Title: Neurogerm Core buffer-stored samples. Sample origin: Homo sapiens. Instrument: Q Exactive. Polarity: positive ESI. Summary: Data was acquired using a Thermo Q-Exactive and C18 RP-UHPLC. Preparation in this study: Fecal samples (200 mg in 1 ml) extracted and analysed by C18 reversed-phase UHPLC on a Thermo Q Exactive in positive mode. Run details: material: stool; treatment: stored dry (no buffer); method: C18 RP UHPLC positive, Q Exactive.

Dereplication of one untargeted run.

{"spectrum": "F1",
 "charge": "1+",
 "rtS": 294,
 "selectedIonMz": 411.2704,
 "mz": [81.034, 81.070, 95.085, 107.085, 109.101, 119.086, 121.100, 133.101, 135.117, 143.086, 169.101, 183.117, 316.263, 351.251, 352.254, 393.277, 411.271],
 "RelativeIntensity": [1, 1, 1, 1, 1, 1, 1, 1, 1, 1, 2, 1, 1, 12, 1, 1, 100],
 "ion": ["C5H5O+", "C6H9+", "C7H11+", "C8H11+", "C8H13+", "C9H11+", "", "C10H13+", "C10H15+", "C11H11+", "C13H13+", "C14H15+", "", "C19H36NaO4+ loss of C2H4O2", "", "", "C21H40NaO6+ (precursor)"]}
-> Likely formula C21H40O6 ([M+Na]+, ion C21H40NaO6+).

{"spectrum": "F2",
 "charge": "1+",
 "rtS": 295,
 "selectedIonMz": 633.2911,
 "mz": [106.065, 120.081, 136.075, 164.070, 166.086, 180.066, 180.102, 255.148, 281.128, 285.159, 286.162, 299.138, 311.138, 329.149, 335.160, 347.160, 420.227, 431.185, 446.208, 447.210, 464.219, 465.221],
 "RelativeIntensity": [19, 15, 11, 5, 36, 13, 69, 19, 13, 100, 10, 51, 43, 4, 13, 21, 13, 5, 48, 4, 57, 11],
 "ion": ["C7H8N+", "C8H10N+", "C8H10NO+", "C9H10NO2+", "C9H12NO2+", "C9H10NO3+", "C10H14NO2+", "C16H19N2O+", "C17H17N2O2+", "C17H21N2O2+", "", "C17H19N2O3+", "C18H19N2O3+", "C18H21N2O4+", "C17H23N2O5+", "C18H23N2O5+", "C25H30N3O3+", "C27H27O5+", "C26H28N3O4+", "", "C26H30N3O5+", ""]}
-> Ion formula C34H41N4O8+; adduct and structure open. Likely class: Tetrapyrroles and derivatives.

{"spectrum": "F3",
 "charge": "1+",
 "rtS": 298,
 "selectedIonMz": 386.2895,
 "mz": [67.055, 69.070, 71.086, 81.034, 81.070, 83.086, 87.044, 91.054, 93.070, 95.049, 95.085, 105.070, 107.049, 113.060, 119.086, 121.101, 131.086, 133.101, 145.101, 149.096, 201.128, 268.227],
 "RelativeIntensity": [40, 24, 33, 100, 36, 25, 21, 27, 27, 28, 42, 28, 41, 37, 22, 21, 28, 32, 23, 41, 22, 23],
 "ion": ["C5H7+", "C5H9+", "C5H11+", "C5H5O+", "C6H9+", "C6H11+", "C4H7O2+", "C7H7+", "C7H9+", "C6H7O+", "C7H11+", "C8H9+", "C7H7O+", "C6H9O2+", "C9H11+", "C9H13+", "C10H11+", "C10H13+", "C11H13+", "C10H13O+", "C14H17O+", "C16H30NO2+"]}
-> Ion formula C21H40NO5+; adduct and structure open.

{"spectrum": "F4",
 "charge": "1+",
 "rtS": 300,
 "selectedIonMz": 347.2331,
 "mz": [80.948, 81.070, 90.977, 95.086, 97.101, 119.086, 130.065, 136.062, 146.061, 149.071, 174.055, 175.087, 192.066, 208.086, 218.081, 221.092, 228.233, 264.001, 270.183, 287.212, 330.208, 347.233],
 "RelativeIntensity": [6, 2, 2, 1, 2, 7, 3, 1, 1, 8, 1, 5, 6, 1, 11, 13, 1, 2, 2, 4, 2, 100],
 "ion": ["", "C6H9+", "", "C7H11+", "C7H13+", "C9H11+", "C9H8N+", "", "C9H8NO+", "C8H9N2O+", "C10H8NO2+", "C10H11N2O+", "C10H10NO3+", "", "C12H12NO3+", "C11H13N2O3+", "", "", "", "C18H27N2O+ loss of C2H4O2", "C20H28NO3+ loss of NH3", "C20H31N2O3+ (precursor)"]}
-> Likely formula C20H30N2O3 ([M+H]+, ion C20H31N2O3+).

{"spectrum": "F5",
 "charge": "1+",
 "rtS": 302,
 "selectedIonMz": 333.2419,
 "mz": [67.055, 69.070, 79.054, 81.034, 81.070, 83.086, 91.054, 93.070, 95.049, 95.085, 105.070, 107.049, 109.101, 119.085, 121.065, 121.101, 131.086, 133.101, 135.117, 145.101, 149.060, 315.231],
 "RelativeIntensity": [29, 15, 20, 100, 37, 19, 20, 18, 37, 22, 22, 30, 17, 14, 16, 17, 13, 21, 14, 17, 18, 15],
 "ion": ["C5H7+", "C5H9+", "C6H7+", "C5H5O+", "C6H9+", "C6H11+", "C7H7+", "C7H9+", "C6H7O+", "C7H11+", "C8H9+", "C7H7O+", "C8H13+", "C9H11+", "C8H9O+", "C9H13+", "C10H11+", "C10H13+", "C10H15+", "C11H13+", "C9H9O2+", "C21H31O2+ loss of H2O"]}
-> Ion formula C21H33O3+; adduct and structure open.

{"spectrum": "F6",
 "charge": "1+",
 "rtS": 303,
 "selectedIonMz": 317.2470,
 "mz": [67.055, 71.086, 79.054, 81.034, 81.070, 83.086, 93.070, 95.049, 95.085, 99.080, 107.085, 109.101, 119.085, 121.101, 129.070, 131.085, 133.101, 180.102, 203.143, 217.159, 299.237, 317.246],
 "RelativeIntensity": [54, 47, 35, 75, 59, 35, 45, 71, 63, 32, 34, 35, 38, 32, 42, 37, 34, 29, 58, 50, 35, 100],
 "ion": ["C5H7+", "C5H11+", "C6H7+", "C5H5O+", "C6H9+", "C6H11+", "C7H9+", "C6H7O+", "C7H11+", "C6H11O+", "C8H11+", "C8H13+", "C9H11+", "C9H13+", "C10H9+", "C10H11+", "C10H13+", "", "C14H19O+", "C15H21O+", "C21H31O+ loss of H2O", "C21H33O2+ (precursor)"]}
-> Ion formula C21H33O2+; adduct and structure open.
Chance of each structure for C21H32O2 [M+H]+: 11% CCCCCC(=O)C=CC=CCCCCCCCc1ccco1 (in silico); 89% none of these

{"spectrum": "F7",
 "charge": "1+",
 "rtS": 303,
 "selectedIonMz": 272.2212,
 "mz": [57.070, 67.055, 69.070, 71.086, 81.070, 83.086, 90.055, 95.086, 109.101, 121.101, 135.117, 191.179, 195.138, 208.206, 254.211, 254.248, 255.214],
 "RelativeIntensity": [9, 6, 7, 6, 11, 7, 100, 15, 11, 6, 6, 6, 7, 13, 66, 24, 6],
 "ion": ["", "C5H7+", "", "C5H11+", "C6H9+", "C6H11+", "C3H8NO2+", "C7H11+", "C8H13+", "", "", "", "", "", "C15H28NO2+ loss of H2O", "", ""]}
-> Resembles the [M+H]+ spectrum of Lauric isopropanolamide (CCCCCCCCCCCC(=O)NCC(C)O, m/z 258.2428); the precursor differs by +O -H2. Likely C15H29NO3, observed as [M+H]+. Treat the relationship as a lead only.

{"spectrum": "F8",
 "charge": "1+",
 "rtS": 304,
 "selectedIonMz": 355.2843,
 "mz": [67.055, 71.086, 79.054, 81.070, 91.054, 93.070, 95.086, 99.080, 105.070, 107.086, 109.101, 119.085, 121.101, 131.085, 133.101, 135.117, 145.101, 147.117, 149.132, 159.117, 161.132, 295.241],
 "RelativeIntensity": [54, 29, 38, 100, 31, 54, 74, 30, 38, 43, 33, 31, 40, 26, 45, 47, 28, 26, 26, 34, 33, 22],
 "ion": ["C5H7+", "C5H11+", "C6H7+", "C6H9+", "C7H7+", "C7H9+", "C7H11+", "C6H11O+", "C8H9+", "C8H11+", "C8H13+", "C9H11+", "C9H13+", "C10H11+", "C10H13+", "C10H15+", "C11H13+", "C11H15+", "C11H17+", "C12H15+", "C12H17+", ""]}
-> Likely formula C21H38O4 ([M+H]+, ion C21H39O4+).

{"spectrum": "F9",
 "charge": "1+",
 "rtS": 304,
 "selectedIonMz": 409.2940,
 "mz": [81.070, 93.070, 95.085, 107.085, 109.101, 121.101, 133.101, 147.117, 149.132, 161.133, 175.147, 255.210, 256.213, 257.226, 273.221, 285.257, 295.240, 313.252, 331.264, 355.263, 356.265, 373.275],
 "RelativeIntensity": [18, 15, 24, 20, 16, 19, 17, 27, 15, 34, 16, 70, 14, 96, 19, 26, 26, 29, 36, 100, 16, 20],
 "ion": ["C6H9+", "C7H9+", "C7H11+", "C8H11+", "C8H13+", "C9H13+", "C10H13+", "C11H15+", "C11H17+", "C12H17+", "C13H19+", "", "", "C19H29+", "C19H29O+", "C21H33+", "", "C22H33O+ loss of C2H8O4", "C22H35O2+ loss of C2H6O3", "C24H35O2+ loss of 3 H2O", "", "C24H37O3+ loss of 2 H2O"]}
-> Ion formula C24H41O5+; adduct and structure open. Likely class: Steroids and steroid derivatives.

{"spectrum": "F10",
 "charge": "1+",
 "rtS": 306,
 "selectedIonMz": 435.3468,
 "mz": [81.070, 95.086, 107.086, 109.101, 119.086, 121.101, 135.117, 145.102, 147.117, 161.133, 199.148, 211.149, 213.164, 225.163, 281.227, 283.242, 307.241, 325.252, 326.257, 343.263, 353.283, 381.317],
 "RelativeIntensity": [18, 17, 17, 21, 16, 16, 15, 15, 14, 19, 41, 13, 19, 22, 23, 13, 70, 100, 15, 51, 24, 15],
 "ion": ["C6H9+", "C7H11+", "C8H11+", "C8H13+", "C9H11+", "C9H13+", "C10H15+", "C11H13+", "C11H15+", "C12H17+", "C15H19+", "C16H19+", "C16H21+", "C17H21+", "", "", "", "", "", "", "", ""]}
-> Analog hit: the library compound | CC(CC(=O)OCCCO)C1CCC2C3CCC4CC(O)CCC4(C)C3CC(O)C12C | [M+H]+ | delta -1.9793 | +CH2 -O. That gives C27H46O4 ([M+H]+). Treat the relationship as a lead only.

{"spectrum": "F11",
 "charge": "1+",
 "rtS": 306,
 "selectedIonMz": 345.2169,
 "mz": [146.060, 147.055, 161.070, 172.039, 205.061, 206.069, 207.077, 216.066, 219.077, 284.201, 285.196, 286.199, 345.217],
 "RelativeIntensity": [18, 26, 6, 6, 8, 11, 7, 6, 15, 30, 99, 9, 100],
 "ion": ["C9H8NO+", "C8H7N2O+", "C9H9N2O+", "C10H6NO2+", "C10H9N2O3+", "C10H10N2O3+•", "C10H11N2O3+", "C12H10NO3+", "C11H11N2O3+", "C19H26NO+ loss of CH3NO2", "C18H25N2O+ loss of C2H4O2", "", "C20H29N2O3+ (precursor)"]}
-> Likely formula C20H28N2O3 ([M+H]+, ion C20H29N2O3+).

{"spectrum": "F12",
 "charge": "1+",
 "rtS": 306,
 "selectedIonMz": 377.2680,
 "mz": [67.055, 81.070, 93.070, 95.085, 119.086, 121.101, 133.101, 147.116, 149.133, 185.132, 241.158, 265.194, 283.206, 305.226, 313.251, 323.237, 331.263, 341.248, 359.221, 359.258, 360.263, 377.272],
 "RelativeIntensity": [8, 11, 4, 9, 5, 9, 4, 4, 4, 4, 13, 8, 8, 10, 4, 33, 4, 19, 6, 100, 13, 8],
 "ion": ["C5H7+", "C6H9+", "C7H9+", "C7H11+", "C9H11+", "C9H13+", "C10H13+", "C11H15+", "C11H17+", "C14H17+", "", "C20H25+", "C20H27O+ loss of C3H10O3", "C23H29+ loss of H8O4", "", "C23H31O+ loss of 3 H2O", "C22H35O2+ loss of CH2O2", "C23H33O2+ loss of 2 H2O", "", "C23H35O3+ loss of H2O", "", "C23H37O4+ (precursor)"]}
-> Ion formula C23H37O4+; adduct and structure open.

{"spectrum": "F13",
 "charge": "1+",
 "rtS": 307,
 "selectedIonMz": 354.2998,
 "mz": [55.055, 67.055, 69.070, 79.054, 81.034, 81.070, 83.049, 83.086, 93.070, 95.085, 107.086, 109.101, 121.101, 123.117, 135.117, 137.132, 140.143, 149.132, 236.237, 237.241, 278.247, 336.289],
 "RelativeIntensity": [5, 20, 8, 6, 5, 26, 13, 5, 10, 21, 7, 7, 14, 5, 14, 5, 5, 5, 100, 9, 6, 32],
 "ion": ["C4H7+", "C5H7+", "C5H9+", "C6H7+", "C5H5O+", "C6H9+", "C5H7O+", "C6H11+", "C7H9+", "C7H11+", "C8H11+", "C8H13+", "C9H13+", "C9H15+", "C10H15+", "C10H17+", "C9H18N+", "C11H17+", "C16H30N+", "", "C18H32NO+ loss of C3H8O2", "C21H38NO2+ loss of H2O"]}
-> Likely formula C21H39NO3 ([M+H]+, ion C21H40NO3+).

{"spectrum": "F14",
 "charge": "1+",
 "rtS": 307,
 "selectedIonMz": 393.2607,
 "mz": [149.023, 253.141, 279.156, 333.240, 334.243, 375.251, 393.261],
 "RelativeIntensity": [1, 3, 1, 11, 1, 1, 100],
 "ion": ["", "C12H22NaO4+", "C14H24NaO4+", "C19H34NaO3+ loss of C2H4O2", "", "C21H36NaO4+ loss of H2O", "C21H38NaO5+ (precursor)"]}
-> Likely formula C21H38O5 ([M+Na]+, ion C21H38NaO5+).

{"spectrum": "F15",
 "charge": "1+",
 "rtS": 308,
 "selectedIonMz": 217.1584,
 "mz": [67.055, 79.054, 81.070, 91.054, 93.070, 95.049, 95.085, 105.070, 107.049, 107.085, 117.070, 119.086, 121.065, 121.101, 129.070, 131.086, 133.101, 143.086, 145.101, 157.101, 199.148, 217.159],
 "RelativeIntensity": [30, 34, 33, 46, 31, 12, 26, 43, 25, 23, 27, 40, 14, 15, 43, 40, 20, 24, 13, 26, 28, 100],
 "ion": ["C5H7+", "C6H7+", "C6H9+", "C7H7+", "C7H9+", "C6H7O+", "C7H11+", "C8H9+", "C7H7O+", "C8H11+", "C9H9+", "C9H11+ loss of C6H10O", "C8H9O+ loss of C7H12", "C9H13+ loss of C6H8O", "C10H9+ loss of C5H12O", "C10H11+ loss of C5H10O", "C10H13+ loss of C5H8O", "C11H11+ loss of C4H10O", "C11H13+ loss of C4H8O", "C12H13+ loss of C3H8O", "C15H19+ loss of H2O", "C15H21O+ (precursor)"]}
-> Ion formula C15H21O+; adduct and structure open.

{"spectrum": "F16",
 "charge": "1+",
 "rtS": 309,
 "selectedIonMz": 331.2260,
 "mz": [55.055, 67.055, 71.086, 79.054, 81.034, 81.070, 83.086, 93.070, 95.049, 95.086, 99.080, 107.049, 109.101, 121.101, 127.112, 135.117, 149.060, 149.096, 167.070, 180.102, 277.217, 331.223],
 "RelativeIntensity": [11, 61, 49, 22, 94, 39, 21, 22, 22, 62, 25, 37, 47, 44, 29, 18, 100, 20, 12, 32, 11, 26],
 "ion": ["C4H7+", "C5H7+", "C5H11+", "C6H7+", "C5H5O+", "C6H9+", "C6H11+", "C7H9+", "C6H7O+", "C7H11+", "C6H11O+", "C7H7O+", "C8H13+", "C9H13+", "C8H15O+", "C10H15+", "C9H9O2+", "C10H13O+", "C9H11O3+", "", "C18H29O2+ loss of C3H2O", "C21H31O3+ (precursor)"]}
-> Ion formula C21H31O3+; adduct and structure open.

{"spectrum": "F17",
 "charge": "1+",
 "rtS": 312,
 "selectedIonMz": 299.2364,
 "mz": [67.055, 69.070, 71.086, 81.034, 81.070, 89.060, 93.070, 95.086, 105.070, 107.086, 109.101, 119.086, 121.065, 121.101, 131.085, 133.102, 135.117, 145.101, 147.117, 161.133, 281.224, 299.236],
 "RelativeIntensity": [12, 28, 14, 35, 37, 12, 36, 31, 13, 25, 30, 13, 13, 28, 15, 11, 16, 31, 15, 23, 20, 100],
 "ion": ["C5H7+", "C5H9+", "C5H11+", "C5H5O+", "C6H9+", "", "C7H9+", "C7H11+", "C8H9+", "C8H11+", "C8H13+", "C9H11+", "C8H9O+", "C9H13+", "C10H11+", "C10H13+", "C10H15+", "C11H13+", "C11H15+", "C12H17+", "", "C21H31O+ (precursor)"]}
-> Ion formula C21H31O+; adduct and structure open.

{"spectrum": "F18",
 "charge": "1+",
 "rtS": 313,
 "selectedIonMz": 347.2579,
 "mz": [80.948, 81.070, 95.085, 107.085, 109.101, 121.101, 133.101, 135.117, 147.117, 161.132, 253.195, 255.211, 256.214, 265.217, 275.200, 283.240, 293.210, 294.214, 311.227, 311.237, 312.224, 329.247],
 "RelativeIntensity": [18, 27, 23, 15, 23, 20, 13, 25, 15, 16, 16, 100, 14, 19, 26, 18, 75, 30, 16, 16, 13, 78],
 "ion": ["", "C6H9+", "C7H11+", "C8H11+", "C8H13+", "C9H13+", "C10H13+", "C10H15+", "C11H15+", "C12H17+", "C19H25+ loss of C3H10O3", "C19H27+ loss of C3H8O3", "", "C17H29O2+ loss of C5H6O", "C18H27O2+ loss of C4H8O", "", "C18H29O3+ loss of C4H6", "", "", "C22H31O+ loss of 2 H2O", "", "C22H33O2+ loss of H2O"]}
-> Ion formula C22H35O3+; adduct and structure open.

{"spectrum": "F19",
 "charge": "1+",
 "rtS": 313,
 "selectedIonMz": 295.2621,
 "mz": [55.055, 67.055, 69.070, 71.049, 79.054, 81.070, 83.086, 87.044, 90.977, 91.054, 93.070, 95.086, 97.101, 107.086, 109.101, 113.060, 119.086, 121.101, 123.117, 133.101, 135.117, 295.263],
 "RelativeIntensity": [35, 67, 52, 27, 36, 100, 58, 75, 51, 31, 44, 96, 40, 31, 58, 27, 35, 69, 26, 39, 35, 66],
 "ion": ["C4H7+", "C5H7+", "C5H9+", "C4H7O+", "C6H7+", "C6H9+", "C6H11+", "C4H7O2+", "", "C7H7+", "C7H9+", "C7H11+", "C7H13+", "C8H11+", "C8H13+", "C6H9O2+", "C9H11+", "C9H13+", "C9H15+", "C10H13+", "C10H15+", "C19H35O2+ (precursor)"]}
-> Ion formula C19H35O2+; adduct and structure open.

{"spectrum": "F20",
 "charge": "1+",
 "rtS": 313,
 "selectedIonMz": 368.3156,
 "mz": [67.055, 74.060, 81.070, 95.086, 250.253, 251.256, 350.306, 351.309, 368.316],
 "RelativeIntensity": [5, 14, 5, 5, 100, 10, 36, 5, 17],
 "ion": ["C5H7+", "C3H8NO+", "C6H9+", "C7H11+", "C17H32N+", "", "C22H40NO2+ loss of H2O", "", "C22H42NO3+ (precursor)"]}
-> Ion formula C22H42NO3+; adduct and structure open.

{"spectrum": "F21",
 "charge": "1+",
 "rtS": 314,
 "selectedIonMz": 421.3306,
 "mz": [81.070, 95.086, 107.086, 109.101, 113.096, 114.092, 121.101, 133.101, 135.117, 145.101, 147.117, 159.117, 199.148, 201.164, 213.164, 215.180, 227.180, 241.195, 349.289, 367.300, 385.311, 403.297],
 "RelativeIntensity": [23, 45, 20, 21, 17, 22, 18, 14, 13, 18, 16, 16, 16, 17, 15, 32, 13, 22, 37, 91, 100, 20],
 "ion": ["C6H9+", "C7H11+", "C8H11+", "C8H13+", "C7H13O+", "", "C9H13+", "C10H13+", "C10H15+", "C11H13+", "C11H15+", "C12H15+", "C15H19+", "C15H21+", "C16H21+", "C16H23+", "C17H23+", "", "C26H37+ loss of H8O4", "C26H39O+ loss of 3 H2O", "C26H41O2+ loss of 2 H2O", ""]}
-> Ion formula C26H45O4+; adduct and structure open. Likely class: Steroids and steroid derivatives.

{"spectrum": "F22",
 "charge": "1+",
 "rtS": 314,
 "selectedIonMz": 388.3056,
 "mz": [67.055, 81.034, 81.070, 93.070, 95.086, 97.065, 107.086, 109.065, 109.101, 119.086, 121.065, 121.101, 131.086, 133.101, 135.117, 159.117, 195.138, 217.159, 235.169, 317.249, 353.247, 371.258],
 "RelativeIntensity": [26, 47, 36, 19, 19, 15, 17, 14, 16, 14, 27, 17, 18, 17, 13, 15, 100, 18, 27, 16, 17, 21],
 "ion": ["C5H7+", "C5H5O+", "C6H9+", "C7H9+", "C7H11+", "C6H9O+", "C8H11+", "C7H9O+", "C8H13+", "C9H11+", "C8H9O+", "C9H13+", "C10H11+", "C10H13+", "C10H15+", "C12H15+", "C12H19O2+", "", "", "", "", ""]}
-> Likely formula C21H38O5 ([M+NH4]+, ion C21H42NO5+). Likely class: Fatty Acyls.

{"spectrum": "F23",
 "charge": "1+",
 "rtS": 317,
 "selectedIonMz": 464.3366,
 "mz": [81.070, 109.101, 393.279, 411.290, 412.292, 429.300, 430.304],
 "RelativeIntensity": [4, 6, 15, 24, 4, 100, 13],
 "ion": ["C6H9+", "C8H13+", "C27H37O2+ loss of H9NO3", "C27H39O3+ loss of 2 H2O + NH3", "", "C27H41O4+ loss of H2O + NH3", ""]}
-> Ion formula C27H46NO5+; adduct and structure open. Likely class: Steroids and steroid derivatives.

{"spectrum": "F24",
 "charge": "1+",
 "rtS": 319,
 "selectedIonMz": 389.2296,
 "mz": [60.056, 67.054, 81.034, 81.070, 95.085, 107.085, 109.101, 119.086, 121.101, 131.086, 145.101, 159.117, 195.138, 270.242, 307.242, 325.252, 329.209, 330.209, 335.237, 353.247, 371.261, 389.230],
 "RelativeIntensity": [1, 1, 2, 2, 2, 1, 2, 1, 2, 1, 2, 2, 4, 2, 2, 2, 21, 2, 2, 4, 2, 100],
 "ion": ["", "C5H7+", "C5H5O+", "C6H9+", "C7H11+", "C8H11+", "C8H13+", "C9H11+", "C9H13+", "C10H11+", "C11H13+", "C12H15+", "C12H19O2+", "", "", "", "C19H30NaO3+ loss of C2H4O2", "", "", "", "", "C21H34NaO5+ (precursor)"]}
-> Ion formula C21H34NaO5+; adduct and structure open.

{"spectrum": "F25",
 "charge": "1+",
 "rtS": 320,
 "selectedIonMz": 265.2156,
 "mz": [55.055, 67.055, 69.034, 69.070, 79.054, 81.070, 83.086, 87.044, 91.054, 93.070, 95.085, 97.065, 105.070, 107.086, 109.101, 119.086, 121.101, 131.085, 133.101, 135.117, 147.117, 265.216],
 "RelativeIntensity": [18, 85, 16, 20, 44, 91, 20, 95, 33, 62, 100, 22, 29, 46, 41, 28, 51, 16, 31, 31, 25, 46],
 "ion": ["C4H7+", "C5H7+", "C4H5O+", "C5H9+", "C6H7+", "C6H9+", "C6H11+", "C4H7O2+", "C7H7+", "C7H9+", "C7H11+", "C6H9O+", "C8H9+", "C8H11+", "C8H13+", "C9H11+", "C9H13+", "C10H11+", "C10H13+", "C10H15+", "C11H15+", "C17H29O2+ (precursor)"]}
-> Ion formula C17H29O2+; adduct and structure open. Likely class: Fatty Acyls.
